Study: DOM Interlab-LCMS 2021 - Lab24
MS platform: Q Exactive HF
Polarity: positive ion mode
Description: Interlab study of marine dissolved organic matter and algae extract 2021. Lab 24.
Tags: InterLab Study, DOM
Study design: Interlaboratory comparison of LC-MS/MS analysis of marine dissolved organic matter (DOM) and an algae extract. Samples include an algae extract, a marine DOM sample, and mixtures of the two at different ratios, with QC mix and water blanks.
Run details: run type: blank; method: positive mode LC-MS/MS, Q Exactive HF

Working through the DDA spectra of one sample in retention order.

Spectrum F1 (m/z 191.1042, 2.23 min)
57.0702 27 <C4H9+>
59.0494 100 <C3H7O+>
69.0699 4 <C5H9+>
71.0856 5 <C5H11+>
71.9113 3
73.0285 11 <C3H5O2+>
85.1013 13 <C6H13+>
87.0441 4 <C4H7O2+>
89.0596 17
93.0701 4 <C7H9+ loss of C3H7NaO2>
93.9187 3
95.0856 7 <C7H11+ loss of C3H5NaO2>
97.0679 4
107.0704 9
107.0857 9 <C8H11+ loss of C2H5NaO2>
109.1012 7 <C8H13+ loss of C2H3NaO2>
115.1120 5 <C7H15O+ loss of C3HNaO>
115.1494 3
117.0702 4 <C9H9+ loss of CH7NaO2>
119.0852 5 <C9H11+ loss of CH5NaO2>
121.1014 8 <C9H13+ loss of CH3NaO2>
131.0856 11 <C10H11+ loss of H5NaO2>
133.1015 5 <C10H13+ loss of H3NaO2>
135.0806 14 <C9H11O+ loss of CH5NaO>
135.1169 24
145.0650 18
145.1013 23
149.0123 3
149.0962 5 <C10H13O+ loss of H3NaO>
149.1326 6
159.1033 4
163.0278 5
173.0120 4
173.0595 22
173.0962 28
191.1048 90 <C10H16NaO2+ (precursor)>
-> The ion is C10H16NaO2+.

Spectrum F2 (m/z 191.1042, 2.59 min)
57.0702 7 <C4H9+>
59.0494 47 <C3H7O+>
64.0383 4
69.0700 5 <C5H9+>
73.0286 5 <C3H5O2+>
85.1013 7 <C6H13+>
89.0598 14
95.0855 5 <C7H11+ loss of C3H5NaO2>
107.0700 6
107.0854 6 <C8H11+ loss of C2H5NaO2>
119.0017 4
130.0272 4
135.0807 6 <C9H11O+ loss of CH5NaO>
135.1170 9
145.0649 7
145.1015 7
172.9965 6
173.0599 12
173.0961 16
191.1044 100 <C10H16NaO2+ (precursor)>
-> The ion is C10H16NaO2+.

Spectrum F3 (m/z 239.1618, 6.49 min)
56.9648 5
57.0702 12 <C4H9+>
89.0598 10
91.0543 6 <C7H7+>
91.0572 8
95.0856 10 <C7H11+>
105.0698 10 <C8H9+>
109.1016 10 <C8H13+>
110.0919 6
116.0641 6
119.0856 34 <C9H11+>
121.1017 8 <C9H13+>
123.0808 8 <C8H11O+>
141.1281 7 <C9H17O+ loss of C3H7NaO2>
220.8879 9
221.0845 9
239.1620 100 <C12H24NaO3+ (precursor)>
-> The ion is C12H24NaO3+. This ion alone may not settle the call.

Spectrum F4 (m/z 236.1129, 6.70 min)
53.9960 10
56.9283 10
81.9707 11
101.0597 15 <C5H9O2+>
156.9316 11
159.0653 100 <C7H11O4+ loss of C2H7NO2>
179.0768 11
180.1094 25
193.0203 11
218.1985 12
-> The ion is C9H18NO6+. This ion alone may not settle the call.

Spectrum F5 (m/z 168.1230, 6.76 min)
82.0734 2
89.0159 3
89.0598 100 <C4H9O2+ loss of C2H9NO2>
90.9479 4
98.0321 2
107.0705 7 <C4H11O3+ loss of C2H7NO>
108.0890 4
108.0931 2
108.9582 4
122.1046 4
126.0548 4
126.0997 2
133.0861 15 <C6H13O3+ loss of H2O + NH3>
140.0708 3
140.0793 3
149.9614 17
150.0274 2
150.0447 2
150.0994 5
150.1362 4
151.0966 85 <C6H15O4+ loss of NH3>
153.0911 3
-> C6H18NO4+; most likely C6H14O4 as [M+NH4]+. No structure assigned. Likely class: Organooxygen compounds.
Ranked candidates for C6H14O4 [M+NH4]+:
- Triethylene glycol, OCCOCCOCCO, p=0.47
- other, p=0.53

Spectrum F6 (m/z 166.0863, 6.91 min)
59.0494 3
73.0648 8 <C4H9O+ loss of C5H3NO>
87.0442 5 <C4H7O2+ loss of C5H5N>
103.0544 2
119.9624 4
120.0809 100 <C8H10N+ loss of CH2O2>
138.0554 2
142.9783 17
148.0839 3
149.0599 4
156.9575 5
160.9889 5
166.0864 16 <C9H12NO2+ (precursor)>
-> The ion is C9H12NO2+.
Ranked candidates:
- Cinnamic acid, O=C(O)C=Cc1ccccc1 as [M+NH4]+, p=0.29
- Phenylalanine, NC(Cc1ccccc1)C(=O)O as [M+H]+, p=0.09
- other, p=0.62

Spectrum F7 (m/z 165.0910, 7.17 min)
59.0494 11 <C3H7O+>
67.0543 10 <C5H7+ loss of C5H6O2>
79.0544 7 <C6H7+ loss of C4H6O2>
81.0699 15 <C6H9+ loss of C4H4O2>
84.9597 57
89.0597 15
91.0543 18 <C7H7+ loss of C3H6O2>
93.0698 8 <C7H9+ loss of C3H4O2>
95.0493 8 <C6H7O+ loss of C4H6O>
95.0856 20 <C7H11+ loss of C3H2O2>
102.9703 21
103.0753 7
105.0337 14 <C7H5O+ loss of C3H8O>
105.0700 8 <C8H9+ loss of C2H4O2>
107.0491 8 <C7H7O+ loss of C3H6O>
107.0855 10 <C8H11+ loss of C2H2O2>
109.0648 12 <C7H9O+ loss of C3H4O>
109.1013 51 <C8H13+ loss of C2O2>
119.0017 14
119.0856 100 <C9H11+ loss of CH2O2>
120.9810 17
121.1013 25 <C9H13+ loss of CO2>
123.0440 27 <C7H7O2+ loss of C3H6>
123.0805 18 <C8H11O+ loss of C2H2O>
123.1168 8
129.0698 10 <C10H9+ loss of 2 H2O>
137.0121 17
137.0597 24 <C8H9O2+ loss of C2H4>
137.0962 37 <C9H13O+ loss of CO>
139.0180 13
141.9700 9
146.9967 15
147.0440 9
147.0806 61 <C10H11O+ loss of H2O>
147.1172 16
165.0911 82 <C10H13O2+ (precursor)>
-> The ion is C10H13O2+.

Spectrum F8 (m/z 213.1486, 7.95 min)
55.0546 34 <C4H7+>
57.0702 38 <C4H9+>
69.0700 84 <C5H9+>
71.0856 19 <C5H11+>
81.0699 19 <C6H9+>
83.0856 70 <C6H11+>
85.0647 12 <C5H9O+>
85.1012 17
93.0700 16 <C7H9+>
95.0857 38 <C7H11+>
97.0647 18 <C6H9O+>
97.1013 62 <C7H13+>
107.0854 33 <C8H11+>
109.1013 30 <C8H13+>
111.0805 30 <C7H11O+>
111.1171 29 <C8H15+>
115.0752 13 <C6H11O2+ loss of C6H10O>
121.1013 23 <C9H13+ loss of C3H8O3>
123.1168 12 <C9H15+ loss of C3H6O3>
125.0598 11 <C7H9O2+ loss of C5H12O>
125.0961 22 <C8H13O+ loss of C4H8O2>
127.0754 13 <C7H11O2+ loss of C5H10O>
129.0702 12
135.1168 21 <C10H15+ loss of C2H6O3>
137.0963 14
139.0754 31 <C8H11O2+ loss of C4H10O>
139.1118 19 <C9H15O+ loss of C3H6O2>
149.1328 14
153.0913 23 <C9H13O2+ loss of C3H8O>
167.1431 20
177.1639 54
190.0039 12
195.1017 15
195.1383 71 <C12H19O2+ loss of H2O>
195.1747 28
213.1468 100 <C12H21O3+ (precursor)>
-> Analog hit: 12-Hydroxy lauric acid | O=C(O)CCCCCCCCCCCO | [M+H-2H2O]+ | delta +31.9898 | +O2. Ion formula C12H21O3+. The scaffold is a hypothesis.

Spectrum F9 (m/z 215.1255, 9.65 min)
55.0546 3
57.0702 6 <C4H9+>
67.0544 3
69.0700 4 <C5H9+>
71.0493 8 <C4H7O+>
73.0648 3
81.0699 2
83.0491 2
83.0855 3
89.0598 4 <C4H9O2+>
93.0700 2
95.0857 6 <C7H11+>
97.0649 5 <C6H9O+>
99.0443 2
101.0599 7 <C5H9O2+>
109.1013 24 <C8H13+>
111.0440 4
111.0804 2
121.0647 3
121.1010 2
123.0806 17 <C8H11O+ loss of CH9NaO3>
127.0756 4 <C7H11O2+ loss of C2H9NaO2>
127.1119 86 <C8H15O+ loss of CH5NaO3>
129.0546 5
137.0965 2
139.0756 2
147.0654 3
173.1174 3 <C9H17O3+ loss of H3NaO>
174.9850 10
179.1071 2
180.0683 5
181.1227 2
215.1258 100 <C9H20NaO4+ (precursor)>
-> C9H20NaO4+; most likely C9H20O4 as [M+Na]+. No structure assigned. Likely class: Organooxygen compounds. This ion alone may not settle the call.

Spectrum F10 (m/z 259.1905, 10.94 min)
71.0857 15
99.0060 10
101.0599 32 <C5H9O2+>
107.0860 11
111.0442 40 <C6H7O2+>
129.0547 100 <C6H9O3+>
147.0654 69 <C6H11O4+>
175.1119 15
183.9908 12
185.1176 33 <C10H17O3+ loss of C4H10O>
189.1276 20
248.9754 11
-> Formula C14H26O4, ion [M+H]+. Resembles dibutyladipate (CCCCOC(=O)CCCCC(=O)OCCCC) but not peak for peak; possibly an isomer. Compound class: Lipids and lipid-like molecules > Fatty Acyls.

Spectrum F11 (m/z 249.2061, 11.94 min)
57.0338 10 <C3H5O+>
57.0702 15 <C4H9+>
59.0495 100 <C3H7O+>
59.9392 5
66.0292 5
71.0856 15 <C5H11+>
93.0700 27 <C7H9+>
97.0649 8 <C6H9O+>
115.0755 29 <C6H11O2+>
115.1120 10 <C7H15O+>
117.0911 13 <C6H13O2+>
123.0440 14
123.8740 6
137.0600 49
150.0676 17
157.1012 13
161.0962 64
173.1539 7 <C10H21O2+ loss of C3H8O2>
176.1201 10
193.1225 10
221.0967 7
-> C13H29O4+; most likely C13H28O4 as [M+H]+. No structure assigned. Likely class: Organooxygen compounds.

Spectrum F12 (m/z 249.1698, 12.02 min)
57.0338 6 <C3H5O+>
57.0702 10 <C4H9+>
59.0494 100 <C3H7O+>
59.9381 3
71.0857 8 <C5H11+>
75.0442 8 <C3H7O2+>
91.0545 6 <C7H7+>
93.0699 12 <C7H9+>
97.0649 11 <C6H9O+>
99.0808 5 <C6H11O+>
115.0755 53 <C6H11O2+>
115.1120 6 <C7H15O+>
117.0911 13 <C6H13O2+>
123.0443 11 <C7H7O2+>
129.0736 5
137.0598 36
150.0678 9
157.0497 14
157.1012 7
161.0964 44 <C11H13O+ loss of CH12O4>
176.1196 10 <C12H16O+•>
220.9746 7
231.2108 6
-> C12H25O5+; most likely C12H24O5 as [M+H]+. No structure assigned. Likely class: Organooxygen compounds.
Ranked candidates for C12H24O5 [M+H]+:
- 2-[2-[2-(oxiran-2-ylmethoxy)propoxy]propoxy]propan-1-ol, CC(CO)OCC(C)OCC(C)OCC1CO1, p=0.08
- CC(O)COC(C)COC(C)COCC1CO1, p=0.07
- other, p=0.85

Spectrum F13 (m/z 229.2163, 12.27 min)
55.0546 51 <C4H7+>
57.0702 56 <C4H9+>
69.0700 31 <C5H9+>
71.0492 38 <C4H7O+>
71.0855 36 <C5H11+>
81.0701 27 <C6H9+>
83.0494 21 <C5H7O+>
83.0857 96 <C6H11+>
85.0649 18 <C5H9O+>
85.1012 18 <C6H13+>
89.0598 80
93.0700 17 <C7H9+>
95.0856 100 <C7H11+>
97.0649 17 <C6H9O+>
97.1013 23 <C7H13+>
99.0078 18
101.0599 53 <C5H9O2+>
103.0754 31 <C5H11O2+>
109.1012 48 <C8H13+>
111.0441 24
111.0804 17 <C7H11O+>
113.0597 18
113.0963 17 <C7H13O+>
115.0754 31 <C6H11O2+>
121.1011 20 <C9H13+>
123.0806 74
123.1172 19 <C9H15+>
127.0753 24
129.0548 54
141.0914 92
147.0653 49
147.1170 18
183.1382 71
211.1332 24
219.9865 22
229.2163 87 <C14H29O2+ (precursor)>
-> C14H29O2+; most likely C14H28O2 as [M+H]+. No structure assigned.

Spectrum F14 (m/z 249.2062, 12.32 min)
57.0702 22 <C4H9+>
59.0494 100 <C3H7O+>
71.0855 15 <C5H11+>
93.0699 20 <C7H9+>
97.9824 7
109.1014 6 <C8H13+>
115.0755 12 <C6H11O2+>
115.1118 15 <C7H15O+>
121.0785 6
123.0444 14
133.1015 8 <C10H13+>
137.0601 54
150.0676 20
157.1015 20
161.0963 64
176.1201 8
231.2117 6
-> C13H29O4+; most likely C13H28O4 as [M+H]+. No structure assigned. Likely class: Organooxygen compounds.

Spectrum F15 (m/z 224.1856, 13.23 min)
55.0546 6 <C4H7+>
57.0702 11 <C4H9+>
73.0649 3
83.0855 5 <C6H11+>
89.0153 2
89.0598 100 <C4H9O2+>
101.0962 24 <C6H13O+>
107.0705 6 <C4H11O3+>
133.0860 44
145.1225 26 <C8H17O2+ loss of C2H9NO2>
149.0234 11
150.0267 20
151.0967 54 <C6H15O4+ loss of C4H11N>
155.9748 4
177.0547 3
177.9562 2
178.0583 9
200.9726 4
207.1593 92 <C10H23O4+ loss of NH3>
218.9075 3
-> Triethylene glycol monobutyl ether, CCCCOCCOCCOCCO; C10H22O4, [M+NH4]+. No standard was run. Likely class: Organooxygen compounds.
Ranked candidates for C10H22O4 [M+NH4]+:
- Triethylene glycol monobutyl ether, CCCCOCCOCCOCCO, p=0.97
- other, p=0.03

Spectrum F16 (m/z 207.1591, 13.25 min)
55.0546 7 <C4H7+>
57.0702 16 <C4H9+>
73.0650 3
83.0856 7 <C6H11+>
89.0598 100 <C4H9O2+>
101.0963 19 <C6H13O+>
107.0706 6 <C4H11O3+>
133.0860 22 <C6H13O3+ loss of C4H10O>
145.1223 8 <C8H17O2+ loss of C2H6O2>
149.0967 2
151.0966 15 <C6H15O4+ loss of C4H8>
189.1636 7
207.1595 3 <C10H23O4+ (precursor)>
-> Triethylene glycol monobutyl ether, CCCCOCCOCCOCCO; C10H22O4, [M+H]+. No standard was run. Likely class: Organooxygen compounds.
Ranked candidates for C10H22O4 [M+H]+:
- Triethylene glycol monobutyl ether, CCCCOCCOCCOCCO, p=0.96
- other, p=0.04

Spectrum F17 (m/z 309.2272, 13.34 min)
57.0337 9 <C3H5O+>
59.0494 100 <C3H7O+>
117.0911 63 <C6H13O2+>
175.1330 18 <C9H19O3+>
247.9710 7
-> C15H33O6+; most likely C15H32O6 as [M+H]+. No structure assigned. Likely class: Organooxygen compounds.
Ranked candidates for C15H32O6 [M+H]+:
- PPG (5), CC(O)COC(C)COC(C)COC(C)COC(C)CO, p=0.30
- other, p=0.70

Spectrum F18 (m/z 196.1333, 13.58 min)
59.0494 7 <C3H7O+>
73.0285 3
77.0263 2
92.0763 2
95.0857 4
101.9402 3
103.9561 3
107.0854 3
119.0856 11 <C9H11+ loss of C2H7NO2>
119.9510 6
121.0648 11 <C8H9O+ loss of C3H9NO>
121.9664 3
125.9644 6
126.9720 4
131.9510 5
136.1819 3
140.9513 5
143.9747 4
144.9826 13
149.9617 17
161.0962 100 <C11H13O+ loss of H2O + NH3>
164.0424 15
166.8390 2
167.9724 14
172.9777 21
173.0218 4
175.7892 3
178.0950 3
178.1675 6
179.1068 70 <C11H15O2+ loss of NH3>
190.9881 9
-> C11H18NO2+; most likely C11H14O2 as [M+NH4]+. No structure assigned.
